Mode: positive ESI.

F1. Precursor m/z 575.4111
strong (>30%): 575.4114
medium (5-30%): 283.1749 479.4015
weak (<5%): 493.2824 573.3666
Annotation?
Ion C29H60NaO9+, likely [M+Na]+ of C29H60O9; structure open. Class: Organooxygen compounds. Another ion of the same compound would help confirm this. Estimated probability 0.93. Observed at 9.2 min.

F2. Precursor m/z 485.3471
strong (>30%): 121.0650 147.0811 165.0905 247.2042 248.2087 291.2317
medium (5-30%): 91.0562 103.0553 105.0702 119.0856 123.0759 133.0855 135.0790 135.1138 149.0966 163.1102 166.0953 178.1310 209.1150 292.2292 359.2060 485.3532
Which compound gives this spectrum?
Main product ions: 247.2042 C17H27O+, 121.0650 C8H9O+. Ion C27H49O7+, likely [M+H]+ of C27H48O7; structure open. Estimated probability 0.93. Observed at 8.5 min.
Chance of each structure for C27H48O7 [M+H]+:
- CCCCCCCCCc1ccc(OCCOCCOCCOCCOCCOCCO)cc1, p=0.44
- CCCCCCC(C)(C)c1ccc(OCCOCCOCCOCCOCCOCCO)cc1, p=0.11
- CCCCCCCCCc1ccccc1OCCOCCOCCOCCOCCOCCO, p=0.09
- CCC(C)CCC(CC)c1ccc(OCCOCCOCCOCCOCCOCCO)cc1, p=0.05
- something else, p=0.31

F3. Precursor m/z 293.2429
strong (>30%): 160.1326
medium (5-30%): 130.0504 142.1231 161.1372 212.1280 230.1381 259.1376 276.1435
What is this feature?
Fragment formulas: 160.1326 C8H18NO2+, 142.1231 C8H16NO+, 130.0504 C5H8NO3+. Best structure, with high confidence: Edetol, CC(O)CN(CCN(CC(C)O)CC(C)O)CC(C)O (C14H32N2O4, [M+H]+). Estimated probability 0.91. Observed at 0.5 min.
Chance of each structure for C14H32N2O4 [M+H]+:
- Edetol, CC(O)CN(CCN(CC(C)O)CC(C)O)CC(C)O, p=0.91
- something else, p=0.09

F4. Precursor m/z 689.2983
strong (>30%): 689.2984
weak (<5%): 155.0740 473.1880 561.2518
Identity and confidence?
Ion C30H50NaO16+, likely [M+Na]+ of C30H50O16; structure open. Another ion of the same compound would help confirm this. Estimated probability 0.90. Observed at 5.6 min.

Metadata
Study organism: Homo sapiens
Instrument: maXis
Health: no asthma
Material: child mattress dust
Study: Mattress Dust
Repository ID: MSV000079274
